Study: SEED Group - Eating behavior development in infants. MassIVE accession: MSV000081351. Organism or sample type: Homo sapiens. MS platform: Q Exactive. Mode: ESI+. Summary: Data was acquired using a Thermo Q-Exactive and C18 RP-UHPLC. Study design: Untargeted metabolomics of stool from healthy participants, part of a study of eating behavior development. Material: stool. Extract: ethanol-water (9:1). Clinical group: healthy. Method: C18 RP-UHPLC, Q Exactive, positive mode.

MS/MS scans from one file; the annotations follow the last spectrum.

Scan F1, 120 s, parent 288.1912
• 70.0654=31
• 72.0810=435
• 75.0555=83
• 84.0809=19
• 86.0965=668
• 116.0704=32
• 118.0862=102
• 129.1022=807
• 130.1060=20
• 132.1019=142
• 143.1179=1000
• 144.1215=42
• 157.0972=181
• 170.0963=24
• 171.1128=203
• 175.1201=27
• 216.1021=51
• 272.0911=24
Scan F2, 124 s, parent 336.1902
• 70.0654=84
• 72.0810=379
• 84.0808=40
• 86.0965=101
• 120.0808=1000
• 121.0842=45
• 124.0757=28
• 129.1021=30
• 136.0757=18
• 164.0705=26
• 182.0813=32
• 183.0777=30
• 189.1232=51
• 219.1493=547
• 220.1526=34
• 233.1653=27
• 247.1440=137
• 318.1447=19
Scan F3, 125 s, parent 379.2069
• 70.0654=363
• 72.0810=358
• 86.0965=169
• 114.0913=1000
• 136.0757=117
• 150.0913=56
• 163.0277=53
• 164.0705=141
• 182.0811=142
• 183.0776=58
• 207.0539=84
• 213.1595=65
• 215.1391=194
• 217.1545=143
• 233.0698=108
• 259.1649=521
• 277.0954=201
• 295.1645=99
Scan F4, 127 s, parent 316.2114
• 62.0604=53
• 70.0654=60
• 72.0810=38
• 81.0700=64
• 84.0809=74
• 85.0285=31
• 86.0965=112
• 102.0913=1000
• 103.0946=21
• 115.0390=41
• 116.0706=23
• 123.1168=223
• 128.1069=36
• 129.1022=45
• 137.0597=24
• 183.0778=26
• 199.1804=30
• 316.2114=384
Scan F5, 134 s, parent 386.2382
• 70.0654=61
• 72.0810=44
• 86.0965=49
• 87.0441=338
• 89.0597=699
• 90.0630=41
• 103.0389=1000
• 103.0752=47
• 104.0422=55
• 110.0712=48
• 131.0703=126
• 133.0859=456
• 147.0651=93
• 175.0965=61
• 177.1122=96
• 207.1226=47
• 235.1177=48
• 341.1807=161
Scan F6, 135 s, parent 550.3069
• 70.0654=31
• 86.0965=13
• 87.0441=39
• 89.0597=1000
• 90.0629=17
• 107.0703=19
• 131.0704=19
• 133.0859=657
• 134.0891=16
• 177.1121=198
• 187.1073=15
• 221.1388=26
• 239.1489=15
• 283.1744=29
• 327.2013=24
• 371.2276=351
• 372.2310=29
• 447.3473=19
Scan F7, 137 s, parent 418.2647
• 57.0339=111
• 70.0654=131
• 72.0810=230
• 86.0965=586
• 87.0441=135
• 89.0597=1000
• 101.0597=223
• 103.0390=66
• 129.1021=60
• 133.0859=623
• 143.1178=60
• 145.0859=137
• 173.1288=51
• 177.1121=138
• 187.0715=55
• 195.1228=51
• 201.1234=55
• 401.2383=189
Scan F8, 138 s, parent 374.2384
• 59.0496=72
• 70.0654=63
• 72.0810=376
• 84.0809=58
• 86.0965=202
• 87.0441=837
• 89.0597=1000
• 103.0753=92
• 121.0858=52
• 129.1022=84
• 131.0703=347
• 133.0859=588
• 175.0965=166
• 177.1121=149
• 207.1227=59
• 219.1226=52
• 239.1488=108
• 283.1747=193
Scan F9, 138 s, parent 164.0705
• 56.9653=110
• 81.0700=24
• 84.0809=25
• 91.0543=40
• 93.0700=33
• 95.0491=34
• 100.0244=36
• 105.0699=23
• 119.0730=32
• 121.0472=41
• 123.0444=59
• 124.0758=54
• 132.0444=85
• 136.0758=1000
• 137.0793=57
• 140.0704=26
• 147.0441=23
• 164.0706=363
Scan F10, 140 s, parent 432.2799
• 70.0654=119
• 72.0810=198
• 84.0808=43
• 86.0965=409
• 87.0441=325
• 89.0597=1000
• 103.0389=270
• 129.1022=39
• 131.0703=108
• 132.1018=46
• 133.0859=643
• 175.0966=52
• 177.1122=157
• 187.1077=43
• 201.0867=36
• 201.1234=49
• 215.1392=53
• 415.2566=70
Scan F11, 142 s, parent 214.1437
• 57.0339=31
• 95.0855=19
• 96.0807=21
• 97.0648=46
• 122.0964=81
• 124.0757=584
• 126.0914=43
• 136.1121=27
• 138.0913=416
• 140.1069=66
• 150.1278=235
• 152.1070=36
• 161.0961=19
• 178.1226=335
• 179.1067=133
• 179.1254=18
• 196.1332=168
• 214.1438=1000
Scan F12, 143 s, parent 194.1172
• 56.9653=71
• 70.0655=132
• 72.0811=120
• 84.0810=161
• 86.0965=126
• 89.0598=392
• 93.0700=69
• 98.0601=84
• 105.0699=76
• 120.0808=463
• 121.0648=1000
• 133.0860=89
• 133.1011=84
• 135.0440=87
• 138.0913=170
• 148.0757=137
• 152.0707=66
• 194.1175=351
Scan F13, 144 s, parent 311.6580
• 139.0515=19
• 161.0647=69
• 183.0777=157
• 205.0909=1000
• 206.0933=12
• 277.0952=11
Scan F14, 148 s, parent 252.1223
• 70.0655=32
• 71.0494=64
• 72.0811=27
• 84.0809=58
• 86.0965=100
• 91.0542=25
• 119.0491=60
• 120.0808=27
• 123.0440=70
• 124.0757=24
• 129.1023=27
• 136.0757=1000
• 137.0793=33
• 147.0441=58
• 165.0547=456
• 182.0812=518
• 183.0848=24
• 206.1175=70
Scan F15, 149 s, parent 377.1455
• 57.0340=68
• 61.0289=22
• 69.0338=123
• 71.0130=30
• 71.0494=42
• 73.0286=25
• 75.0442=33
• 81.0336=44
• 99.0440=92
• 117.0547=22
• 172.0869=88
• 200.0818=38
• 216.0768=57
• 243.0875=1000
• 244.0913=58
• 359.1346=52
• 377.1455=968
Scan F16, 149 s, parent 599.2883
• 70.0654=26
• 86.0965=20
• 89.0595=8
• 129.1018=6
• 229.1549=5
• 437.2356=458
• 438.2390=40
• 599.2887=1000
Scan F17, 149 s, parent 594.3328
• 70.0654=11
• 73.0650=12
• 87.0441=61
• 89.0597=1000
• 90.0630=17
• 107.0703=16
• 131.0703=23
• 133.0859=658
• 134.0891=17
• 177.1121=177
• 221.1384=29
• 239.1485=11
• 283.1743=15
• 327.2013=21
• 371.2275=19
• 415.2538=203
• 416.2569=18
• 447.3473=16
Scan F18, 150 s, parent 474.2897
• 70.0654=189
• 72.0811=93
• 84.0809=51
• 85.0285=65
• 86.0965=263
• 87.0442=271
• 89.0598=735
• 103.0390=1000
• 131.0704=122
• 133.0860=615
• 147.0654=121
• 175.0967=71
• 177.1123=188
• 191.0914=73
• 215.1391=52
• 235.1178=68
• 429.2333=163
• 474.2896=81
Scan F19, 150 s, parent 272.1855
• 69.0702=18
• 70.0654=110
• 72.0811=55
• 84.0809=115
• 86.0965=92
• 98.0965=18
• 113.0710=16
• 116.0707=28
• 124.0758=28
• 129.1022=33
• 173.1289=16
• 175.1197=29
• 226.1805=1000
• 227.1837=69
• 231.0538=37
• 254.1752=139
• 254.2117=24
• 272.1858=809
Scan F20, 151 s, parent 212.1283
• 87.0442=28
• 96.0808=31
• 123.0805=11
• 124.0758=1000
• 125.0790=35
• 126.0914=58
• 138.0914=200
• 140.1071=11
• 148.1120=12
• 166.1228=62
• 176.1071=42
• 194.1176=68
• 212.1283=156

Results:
F1 (288.1912): C13H26N3O4+; most likely C13H25N3O4 as [M+H]+. No structure assigned.
Structure candidates for C13H25N3O4 [M+H]+, most likely first: Gly-Ile-Val, CCC(C)C(NC(=O)CN)C(=O)NC(C(=O)O)C(C)C, p=23%; Gly-Leu-Val, CC(C)CC(NC(=O)CN)C(=O)NC(C(=O)O)C(C)C, p=7%; none of these, p=70%
Peak formulas, by exact mass: 72.0810 = C4H10N+; 75.0555 = C2H7N2O+; 86.0965 = C5H12N+; 118.0862 = C5H12NO2+; 129.1022 = C6H13N2O+; 132.1019 = C6H14NO2+; 143.1179 = C7H15N2O+; 157.0972 = C7H13N2O2+; 171.1128 = C8H15N2O2+
F2 (336.1902): C17H26N3O4+; most likely C17H25N3O4 as [M+H]+. No structure assigned.
Structure candidates for C17H25N3O4 [M+H]+, most likely first: Phe-Val-Ala, CC(NC(=O)C(NC(=O)C(N)Cc1ccccc1)C(C)C)C(=O)O, p=45%; Phe-Ala-Val, CC(NC(=O)C(N)Cc1ccccc1)C(=O)NC(C(=O)O)C(C)C, p=8%; none of these, p=47%
Peak formulas, by exact mass: 70.0654 = C4H8N+; 72.0810 = C4H10N+; 86.0965 = C5H12N+; 120.0808 = C8H10N+; 189.1232 = C8H17N2O3+; 219.1493 = C13H19N2O+; 247.1440 = C14H19N2O2+
F3 (379.2069): C16H31N2O8+; most likely C16H30N2O8 as [M+H]+. No structure assigned.
Peak formulas, by exact mass: 70.0654 = C4H8N+; 72.0810 = C4H10N+; 86.0965 = C5H12N+; 114.0913 = C6H12NO+; 136.0757 = C8H10NO+; 150.0913 = C9H12NO+; 164.0705 = C9H10NO2+; 182.0811 = C9H12NO3+; 213.1595 = C11H21N2O2+; 215.1391 = C10H19N2O3+; 217.1545 = C10H21N2O3+; 259.1649 = C12H23N2O4+; 295.1645 = C15H23N2O4+
F4 (316.2114): C16H30NO5+; most likely C16H29NO5 as [M+H]+. No structure assigned.
Structure candidates for C16H29NO5 [M+H]+, most likely first: COC(=O)CCC(=O)OCCN1C(C)(C)CC(O)CC1(C)C, p=10%; CC1(C)CC(OC(=O)CCCC(=O)O)CC(C)(C)N1CCO (in silico), p=4%; COC(=O)CCC(=O)OC1CC(C)(C)N(CCO)C(C)(C)C1 (in silico), p=4%; none of these, p=82%
Peak formulas, by exact mass: 62.0604 = C2H8NO+; 70.0654 = C4H8N+; 81.0700 = C6H9+; 84.0809 = C5H10N+; 86.0965 = C5H12N+; 102.0913 = C5H12NO+; 115.0390 = C5H7O3+; 123.1168 = C9H15+; 316.2114 = precursor
F5 (386.2382): C16H36NO9+; most likely C16H32O9 as [M+NH4]+. No structure assigned.
Structure candidates for C16H32O9 [M+NH4]+, most likely first: CCOC(=O)COCCOCCOCCOCCOCCOCCO, p=14%; none of these, p=86%
Peak formulas, by exact mass: 87.0441 = C4H7O2+; 89.0597 = C4H9O2+; 103.0389 = C4H7O3+; 103.0752 = C5H11O2+; 131.0703 = C6H11O3+; 133.0859 = C6H13O3+; 147.0651 = C6H11O4+; 175.0965 = C8H15O4+; 177.1122 = C8H17O4+; 207.1226 = C9H19O5+; 341.1807 = C14H29O9+
F6 (550.3069): C22H48NO14+; most likely C22H44O14 as [M+NH4]+. No structure assigned.
Structure candidates for C22H44O14 [M+NH4]+, most likely first: OCCOCCOCCOCCOCCOCCOCCOCCOC1OC(CO)C(O)C(O)C1O (in silico), p=20%; none of these, p=80%
Peak formulas, by exact mass: 89.0597 = C4H9O2+; 133.0859 = C6H13O3+; 177.1121 = C8H17O4+; 371.2276 = C16H35O9+
F7 (418.2647): The ion is C17H40NO10+.
Peak formulas, by exact mass: 57.0339 = C3H5O+; 87.0441 = C4H7O2+; 89.0597 = C4H9O2+; 101.0597 = C5H9O2+; 103.0390 = C4H7O3+; 133.0859 = C6H13O3+; 145.0859 = C7H13O3+; 177.1121 = C8H17O4+; 195.1228 = C8H19O5+; 401.2383 = C17H37O10+
F8 (374.2384): The ion is C15H36NO9+.
Peak formulas, by exact mass: 59.0496 = C3H7O+; 87.0441 = C4H7O2+; 89.0597 = C4H9O2+; 103.0753 = C5H11O2+; 131.0703 = C6H11O3+; 133.0859 = C6H13O3+; 175.0965 = C8H15O4+; 177.1121 = C8H17O4+; 239.1488 = C10H23O6+; 283.1747 = C12H27O7+
F9 (164.0705): The ion is C9H10NO2+.
Peak formulas, by exact mass: 123.0444 = C7H7O2+; 132.0444 = C8H6NO+; 136.0758 = C8H10NO+; 164.0706 = precursor
F10 (432.2799): The ion is C18H42NO10+.
Peak formulas, by exact mass: 87.0441 = C4H7O2+; 89.0597 = C4H9O2+; 103.0389 = C4H7O3+; 131.0703 = C6H11O3+; 133.0859 = C6H13O3+; 175.0966 = C8H15O4+; 177.1122 = C8H17O4+
F11 (214.1437): The ion is C11H20NO3+.
Peak formulas, by exact mass: 57.0339 = C3H5O+; 97.0648 = C6H9O+; 122.0964 = C8H12N+; 124.0757 = C7H10NO+; 126.0914 = C7H12NO+; 136.1121 = C9H14N+; 138.0913 = C8H12NO+; 140.1069 = C8H14NO+; 150.1278 = C10H16N+; 152.1070 = C9H14NO+; 178.1226 = C11H16NO+; 179.1067 = C11H15O2+; 196.1332 = C11H18NO2+; 214.1438 = precursor
F12 (194.1172): [M+H]+ of C11H15NO2; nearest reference CCC(=O)NCCc1ccc(O)cc1, or a close isomer.
Peak formulas, by exact mass: 70.0655 = C4H8N+; 72.0811 = C4H10N+; 84.0810 = C5H10N+; 86.0965 = C5H12N+; 93.0700 = C7H9+; 98.0601 = C5H8NO+; 105.0699 = C8H9+; 120.0808 = C8H10N+; 121.0648 = C8H9O+; 133.1011 = C10H13+; 135.0440 = C8H7O2+; 138.0913 = C8H12NO+; 148.0757 = C9H10NO+; 194.1175 = precursor
F13 (311.6580): Not annotated.
F14 (252.1223): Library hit: Tyr-C4:0; C13H17NO4; [M+H]+; CCCC(=O)NC(Cc1ccc(O)cc1)C(=O)O.
Peak formulas, by exact mass: 71.0494 = C4H7O+; 91.0542 = C7H7+ benzyl/tropylium; 119.0491 = C8H7O+; 120.0808 = C8H10N+ phenylalanine immonium; 123.0440 = C7H7O2+; 136.0757 = C8H10NO+ tyrosine immonium; 147.0441 = C9H7O2+; 165.0547 = C9H9O3+; 182.0812 = C9H12NO3+; 206.1175 = C12H16NO2+
F15 (377.1455): Level 2: Riboflavin | C17H20N4O6 | [M+H]+ | Cc1cc2nc3c(O)nc(=O)nc-3n(CC(O)C(O)C(O)CO)c2cc1C.
Peak formulas, by exact mass: 57.0340 = C3H5O+; 61.0289 = C2H5O2+; 69.0338 = C4H5O+; 71.0130 = C3H3O2+; 71.0494 = C4H7O+; 73.0286 = C3H5O2+; 75.0442 = C3H7O2+; 81.0336 = C5H5O+; 99.0440 = C5H7O2+; 117.0547 = C5H9O3+; 172.0869 = C10H10N3+; 200.0818 = C11H10N3O+; 216.0768 = C11H10N3O2+; 359.1346 = C17H19N4O5+; 377.1455 = precursor
F16 (599.2883): C24H48NaO15+; most likely C24H48O15 as [M+Na]+. No structure assigned. Another ion of the same compound would help confirm this.
Peak formulas, by exact mass: 437.2356 = C18H38NaO10+; 599.2887 = precursor
F17 (594.3328): C24H52NO15+; most likely C24H48O15 as [M+NH4]+. No structure assigned. Class: Organooxygen compounds.
Structure candidates for C24H48O15 [M+NH4]+, most likely first: OCCOCCOCCOCCOCCOCCOCCOCCOCCOC1OC(CO)C(O)C(O)C1O (in silico), p=21%; none of these, p=79%
Peak formulas, by exact mass: 87.0441 = C4H7O2+; 89.0597 = C4H9O2+; 133.0859 = C6H13O3+; 177.1121 = C8H17O4+; 415.2538 = C18H39O10+
F18 (474.2897): The ion is C20H44NO11+.
Peak formulas, by exact mass: 85.0285 = C4H5O2+; 87.0442 = C4H7O2+; 89.0598 = C4H9O2+; 103.0390 = C4H7O3+; 131.0704 = C6H11O3+; 133.0860 = C6H13O3+; 147.0654 = C6H11O4+; 175.0967 = C8H15O4+; 177.1123 = C8H17O4+; 191.0914 = C8H15O5+; 235.1178 = C10H19O6+; 429.2333 = C18H37O11+; 474.2896 = precursor
F19 (272.1855): C14H26NO4+; most likely C14H25NO4 as [M+H]+. No structure assigned.
Peak formulas, by exact mass: 70.0654 = C4H8N+; 72.0811 = C4H10N+; 84.0809 = C5H10N+; 86.0965 = C5H12N+; 226.1805 = C13H24NO2+; 254.1752 = C14H24NO3+; 272.1858 = precursor
F20 (212.1283): The ion is C11H18NO3+.
Peak formulas, by exact mass: 124.0758 = C7H10NO+; 126.0914 = C7H12NO+; 138.0914 = C8H12NO+; 166.1228 = C10H16NO+; 176.1071 = C11H14NO+; 194.1176 = C11H16NO2+; 212.1283 = precursor
